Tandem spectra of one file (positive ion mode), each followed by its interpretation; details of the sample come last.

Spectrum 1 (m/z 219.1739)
219.1746(100) precursor
206.1625(4)
205.1591(36) C14H21O+ (CH2 lost)
203.1799(11)
203.1436(4) C14H19O+ (CH4 lost)
201.1642(10) C15H21+ (H2O lost)
173.1329(4) C13H17+ (C2H6O lost)
161.1326(21) C12H17+ (C3H6O lost)
159.1169(9) C12H15+ (C3H8O lost)
147.1170(4) C11H15+ (C4H8O lost)
135.1173(42) C10H15+ (C5H8O lost)
133.1016(8) C10H13+ (C5H10O lost)
129.0551(4)
123.1173(8) C9H15+ (C6H8O lost)
121.1015(4) C9H13+ (C6H10O lost)
121.0289(8)
119.0859(11) C9H11+
113.0966(12) C7H13O+
111.0807(4) C7H11O+
109.1017(5) C8H13+
107.0862(6) C8H11+
107.0497(6) C7H7O+
105.0705(25) C8H9+
101.0604(4)
101.0241(6)
95.0863(10) C7H11+
71.0866(4) C5H11+
69.0709(7) C5H9+
Result: Ion formula C15H23O+; adduct and structure open. (p = 1.00). Observed at 12.1 min.

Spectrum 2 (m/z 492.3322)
416.3068(5)
415.3036(34)
414.3002(100) C26H40NO3+ (C2H6O3 lost)
340.2721(16)
339.2683(55) C24H35O+
322.2612(9)
321.2579(32)
306.2063(5) C18H28NO3+
304.1914(6) C18H26NO3+
278.1752(6) C16H24NO3+
257.1902(5) C18H25O+
252.1596(6) C14H22NO3+
243.2108(7) C18H27+
243.1745(5) C17H23O+
229.1947(8) C17H25+
229.1594(10) C16H21O+
225.1643(6) C17H21+
215.1797(19) C16H23+
211.1487(8) C16H19+
203.1435(6) C14H19O+
201.1640(8) C15H21+
161.1326(7) C12H17+
158.0814(15) C7H12NO3+
149.1328(7) C11H17+
147.1171(5) C11H15+
135.1171(9) C10H15+
121.1018(5) C9H13+
76.0403(26) C2H6NO2+
Result: C28H46NO6+; most likely C28H45NO6 as [M+H]+. No structure assigned. Likely class: Steroids and steroid derivatives. (p = 0.97). Observed at 12.1 min.

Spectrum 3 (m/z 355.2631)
355.2633(100) precursor
275.2005(7) C18H27O2+ (C6H8 lost)
261.1851(14) C17H25O2+ (C7H10 lost)
259.1691(6) C17H23O2+ (C7H12 lost)
247.1692(18) C16H23O2+
245.1536(9) C16H21O2+
227.1794(6) C17H23+
221.1538(12) C14H21O2+
215.1799(13) C16H23+
213.1641(13) C16H21+
211.1487(10) C16H19+
199.1486(7) C15H19+
195.1384(8) C12H19O2+
175.1483(7) C13H19+
161.1326(11) C12H17+
159.1170(12) C12H15+
149.1330(8) C11H17+
147.1170(13) C11H15+
145.1015(8) C11H13+
135.1172(13) C10H15+
133.1017(10) C10H13+
121.1017(8) C9H13+
119.0859(9) C9H11+
109.1018(10) C8H13+
107.0861(15) C8H11+
105.0706(11) C8H9+
95.0863(11) C7H11+
81.0707(13) C6H9+
Result: Ion formula C24H35O2+; adduct and structure open. Possibly formed in the source. (p = 1.00). Observed at 12.0 min.

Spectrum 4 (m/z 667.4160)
555.3508(9)
554.3495(22) C33H48NO6+
415.3044(4)
414.2994(14)
413.2891(31)
412.2848(90) C26H38NO3+
394.2720(3)
355.2626(28) C24H35O2+
339.2664(4)
338.2562(30)
337.2530(100) C24H33O+
320.2450(11)
319.2421(38) C24H31+
229.1592(3)
227.1800(4)
227.1429(13) C16H19O+
218.1026(27) C9H16NO5+
213.1640(10) C16H21+
209.1325(10) C16H17+
158.0815(8) C7H12NO3+
143.0706(41)
135.0812(9) C9H11O+
117.0552(6) C5H9O3+
115.0758(50) C6H11O2+
101.0601(6) C5H9O2+
100.1128(8) C6H14N+
76.0403(11) C2H6NO2+
73.0657(4) C4H9O+
Result: C35H59N2O10+; most likely C35H55NO10 as [M+NH4]+. No structure assigned. (p = 0.94). Observed at 12.1 min.

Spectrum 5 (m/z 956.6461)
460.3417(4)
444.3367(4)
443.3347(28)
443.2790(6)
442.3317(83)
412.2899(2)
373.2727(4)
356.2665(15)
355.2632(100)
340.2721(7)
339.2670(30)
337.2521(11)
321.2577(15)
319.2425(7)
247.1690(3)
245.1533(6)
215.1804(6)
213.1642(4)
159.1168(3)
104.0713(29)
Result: No annotation. Observed at 12.1 min.

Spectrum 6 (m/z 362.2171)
265.1119(4)
199.0964(9) C10H15O4+
185.1180(8) C10H17O3+
155.1067(4)
144.0739(9)
143.1066(4) C8H15O2+
143.0706(100)
129.0916(6) C7H13O2+
129.0551(23) C6H9O3+
127.0393(8) C6H7O3+
121.0657(4)
117.0551(3)
115.1119(5) C7H15O+
115.0759(39) C6H11O2+
115.0394(4) C5H7O3+
111.0444(4)
106.0739(8)
105.0706(39) C8H9+
101.0605(7) C5H9O2+
100.1129(52)
98.1052(4)
97.1020(39) C7H13+
83.0864(7) C6H11+
81.0708(4)
73.0658(15) C4H9O+
71.0866(4) C5H11+
69.0710(6) C5H9+
55.0553(7) C4H7+
Result: Ion formula C17H32NO7+; adduct and structure open. (p = 0.98). Observed at 11.8 min.

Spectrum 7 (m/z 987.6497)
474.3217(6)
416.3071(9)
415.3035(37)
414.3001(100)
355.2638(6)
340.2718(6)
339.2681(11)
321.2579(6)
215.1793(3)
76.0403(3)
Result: Unassigned. Observed at 12.1 min.

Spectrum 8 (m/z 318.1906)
209.0809(3)
199.0969(14) C10H15O4+
171.1015(6) C9H15O3+
143.0707(20)
130.0585(7)
129.0552(100) C6H9O3+
125.0603(7) C7H9O2+
117.0551(9) C5H9O3+
115.0758(6) C6H11O2+
112.0477(3)
111.0445(47) C6H7O2+
105.0706(5) C8H9+
101.0970(2)
101.0604(7) C5H9O2+
101.0240(4) C4H5O3+
99.0447(6) C5H7O2+
97.1020(8) C7H13+
97.0655(3)
87.0450(5) C4H7O2+
83.0863(5) C6H11+
83.0500(5) C5H7O+
73.0658(7) C4H9O+
71.0866(7) C5H11+
71.0502(9) C4H7O+
69.0709(2)
67.0552(4)
57.0710(19) C4H9+
55.0553(2)
Result: C15H28NO6+; most likely C15H24O6 as [M+NH4]+. No structure assigned. (p = 0.99). Observed at 11.9 min.

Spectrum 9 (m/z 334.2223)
288.8806(5)
287.8826(3)
270.8690(2)
181.0838(3)
176.1364(3)
175.1333(33) C9H19O3+
157.1224(3)
149.0597(3)
145.0496(3)
144.0742(9)
143.1070(2)
143.0707(100)
117.0548(4)
115.1121(22) C7H15O+
115.0758(18) C6H11O2+
113.0600(3)
105.0706(13) C8H9+
101.0605(5) C5H9O2+
101.0239(4)
98.1053(7)
97.1020(86) C7H13+
95.0863(3)
85.0654(3)
73.0658(14) C4H9O+
71.0866(4)
69.0710(6) C5H9+
57.0709(3)
55.0553(12) C4H7+
Result: C16H32NO6+; most likely C16H28O6 as [M+NH4]+. No structure assigned. (p = 0.97). Observed at 12.1 min.

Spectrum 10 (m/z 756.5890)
412.2840(25)
390.2755(18)
368.3250(24)
367.3206(100) C23H43O3+
337.2529(17) C24H33O+
292.3007(12) C20H38N+
267.1145(8) C14H20O3P+
229.0809(8)
135.1172(11) C10H15+
135.0810(17) C9H11O+
123.1172(11) C9H15+
121.1014(11) C9H13+
117.0549(10) C5H9O3+
111.1171(7) C8H15+
109.1019(16) C8H13+
107.0861(9) C8H11+
97.1018(16) C7H13+
95.0863(27) C7H11+
93.0707(8) C7H9+
85.1018(10) C6H13+
83.0864(26) C6H11+
81.0707(28) C6H9+
71.0864(11) C5H11+
69.0710(19) C5H9+
69.0345(8) C4H5O+
67.0553(14) C5H7+
57.0711(14)
55.0552(7) C4H7+
Result: C43H83NO7P+; most likely C43H82NO7P as [M+H]+. No structure assigned. Likely class: Glycerophospholipids. (p = 0.96). Observed at 12.0 min.

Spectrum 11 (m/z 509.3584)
416.3064(4)
415.3036(32)
414.3003(100) C26H40NO3+ (C2H9NO3 lost)
356.2661(7)
355.2632(34)
340.2720(8)
339.2684(30)
337.2523(3)
332.2214(3)
322.2619(3)
321.2578(14)
292.1907(3)
264.1598(3)
252.1598(4) C14H22NO3+
243.2101(3)
238.1438(5) C13H20NO3+
215.1797(9) C16H23+
213.1638(3)
204.1385(3)
201.1641(14) C15H21+
189.1643(5) C14H21+
175.1485(8) C13H19+
161.1324(5) C12H17+
158.0813(12) C7H12NO3+
149.1327(4) C11H17+
135.1171(3)
134.0968(6) C9H12N+
76.0403(13) C2H6NO2+
Result: C28H49N2O6+; most likely C28H45NO6 as [M+NH4]+. No structure assigned. (p = 0.96). Observed at 11.9 min.
Candidates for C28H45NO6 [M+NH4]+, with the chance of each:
CC(=O)OC1CCC2(C)C(C1)CC(O)C1C2CCC2(C)C(C(C)CCC(=O)NCC(=O)O)CCC12 (in silico), p=10%
CC(=O)OC1CC2CC(O)CCC2(C)C2CCC3(C)C(C(C)CCC(=O)NCC(=O)O)CCC3C12 (in silico), p=3%
not listed, p=87%

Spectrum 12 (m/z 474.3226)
415.3036(33)
414.3003(100) C26H40NO3+ (C2H4O2 lost)
340.2717(22)
339.2684(83) C24H35O+
322.2616(13)
321.2580(54) C24H33+
304.1909(11) C18H26NO3+
278.1756(8) C16H24NO3+
257.1899(9) C18H25O+
252.1597(9) C14H22NO3+
243.2108(9) C18H27+
243.1743(9) C17H23O+
229.1945(11) C17H25+
229.1590(18) C16H21O+
225.1638(9) C17H21+
215.1798(29) C16H23+
211.1484(13) C16H19+
203.1433(10) C14H19O+
201.1642(12) C15H21+
175.1482(9) C13H19+
161.1325(16) C12H17+
158.0813(25) C7H12NO3+
149.1328(11) C11H17+
147.1170(12) C11H15+
135.1173(15) C10H15+
109.1019(8) C8H13+
107.0862(11) C8H11+
76.0403(48) C2H6NO2+
Result: Ion formula C28H44NO5+; adduct and structure open. Likely class: Steroids and steroid derivatives. (p = 0.90). Observed at 12.0 min.

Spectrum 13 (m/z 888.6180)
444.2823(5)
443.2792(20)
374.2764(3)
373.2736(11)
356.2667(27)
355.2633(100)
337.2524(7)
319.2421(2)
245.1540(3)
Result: Unknown. Observed at 12.0 min.

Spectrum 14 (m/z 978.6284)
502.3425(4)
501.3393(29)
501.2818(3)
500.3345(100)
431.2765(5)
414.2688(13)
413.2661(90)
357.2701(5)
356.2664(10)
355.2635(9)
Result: Unknown. Observed at 12.1 min.

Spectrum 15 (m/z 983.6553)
590.3013(3)
572.2983(3)
559.3810(7)
558.3759(9)
415.3059(27)
414.3013(100) C26H40NO3+
413.2664(6) C21H37N2O6+
340.2719(7)
339.2684(31) C24H35O+
322.2613(5)
321.2581(14) C24H33+
304.1907(3)
264.1593(3)
257.1899(3)
252.1597(6) C14H22NO3+
238.1440(5) C13H20NO3+
229.1959(3)
215.1798(9) C16H23+
212.1283(3)
201.1641(13) C15H21+
189.1646(5) C14H21+
175.1487(8) C13H19+
161.1325(6) C12H17+
158.0814(10) C7H12NO3+
149.1326(5) C11H17+
147.1165(4)
135.1172(3)
76.0403(14) C2H6NO2+
Result: Ion formula C56H91N2O12+; adduct and structure open. Likely class: Steroids and steroid derivatives. (p = 0.93). Observed at 11.9 min.

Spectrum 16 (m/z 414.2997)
414.3003(100) precursor
340.2711(35)
339.2683(98) C24H35O+ (C2H5NO2 lost)
322.2620(21)
321.2581(63) C24H33+ (C2H7NO3 lost)
243.2108(15) C18H27+
239.1799(14) C18H23+
229.1597(23) C16H21O+
225.1636(14) C17H21+
215.1794(56) C16H23+
213.1640(14) C16H21+
211.1486(22) C16H19+
201.1639(35) C15H21+
187.1487(15) C14H19+
175.1486(21) C13H19+
161.1327(24) C12H17+
159.1169(17) C12H15+
158.0814(48) C7H12NO3+
149.1325(22) C11H17+
147.1169(19) C11H15+
135.1172(28) C10H15+
121.1016(25) C9H13+
109.1016(21) C8H13+
107.0862(28) C8H11+
105.0706(15) C8H9+
95.0862(21) C7H11+
81.0708(25) C6H9+
76.0403(89) C2H6NO2+
Result: Ion formula C26H40NO3+; adduct and structure open. Likely class: Steroids and steroid derivatives. Possibly formed in the source. (p = 1.00). Observed at 12.1 min.

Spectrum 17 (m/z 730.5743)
642.3617(8)
392.2924(17) C20H43NO4P+
368.3241(8)
367.3208(32) C23H43O3+
340.2931(23)
339.2896(100) C21H39O3+
307.2995(9) C21H39O+
294.3157(15) C20H40N+
265.2524(6) C18H33O+
149.1325(8) C11H17+
135.1173(13) C10H15+
123.1173(6) C9H15+
121.1017(16) C9H13+
111.1173(9) C8H15+
109.1018(16) C8H13+
107.0863(9) C8H11+
97.1020(19) C7H13+
97.0656(10) C6H9O+
95.0863(28) C7H11+
93.0707(8) C7H9+
85.1020(7) C6H13+
83.0864(25) C6H11+
81.0708(25) C6H9+
71.0866(11) C5H11+
69.0710(20) C5H9+
69.0345(7) C4H5O+
67.0553(13) C5H7+
57.0711(9)
Result: Ion formula C41H81NO7P+; adduct and structure open. Likely class: Glycerophospholipids. (p = 1.00). Observed at 12.1 min.

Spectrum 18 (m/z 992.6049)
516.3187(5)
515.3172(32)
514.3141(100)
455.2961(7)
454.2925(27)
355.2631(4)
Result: Not annotated. Observed at 12.1 min.

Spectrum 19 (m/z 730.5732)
642.3625(8)
392.2924(18) C20H43NO4P+
368.3240(8)
367.3206(29) C23H43O3+
340.2931(22)
339.2897(100) C21H39O3+
307.3001(9) C21H39O+
294.3159(15) C20H40N+
265.2527(6) C18H33O+
149.1326(7) C11H17+
135.1172(16) C10H15+
123.1174(6) C9H15+
121.1017(16) C9H13+
111.1174(10) C8H15+
109.1018(16) C8H13+
107.0862(6) C8H11+
97.1020(19) C7H13+
97.0657(9) C6H9O+
95.0864(23) C7H11+
93.0708(8) C7H9+
85.1020(7) C6H13+
83.0864(24) C6H11+
81.0708(21) C6H9+
71.0866(11) C5H11+
69.0709(21) C5H9+
69.0346(7) C4H5O+
67.0553(13) C5H7+
57.0711(9)
Result: Ion formula C41H81NO7P+; adduct and structure open. Likely class: Glycerophospholipids. (p = 1.00). Observed at 12.0 min.

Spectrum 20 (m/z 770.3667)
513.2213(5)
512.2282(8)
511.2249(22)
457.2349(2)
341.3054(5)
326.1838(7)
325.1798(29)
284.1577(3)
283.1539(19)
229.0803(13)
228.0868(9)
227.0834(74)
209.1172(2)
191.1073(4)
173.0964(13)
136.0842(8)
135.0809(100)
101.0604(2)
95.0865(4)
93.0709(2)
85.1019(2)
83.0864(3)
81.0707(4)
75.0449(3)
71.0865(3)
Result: Unknown. Observed at 11.8 min.

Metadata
Sample origin: Fusarium fujikuroi
MS platform: Q Exactive
Study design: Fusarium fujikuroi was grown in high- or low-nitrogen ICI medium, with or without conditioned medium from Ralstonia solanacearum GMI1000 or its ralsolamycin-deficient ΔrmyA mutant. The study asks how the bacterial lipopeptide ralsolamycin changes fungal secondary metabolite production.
Medium: high-nitrogen ICI medium (60 mM NH4NO3)
Treatment: unconditioned medium control
Material: culture extract
Project: Fusarium
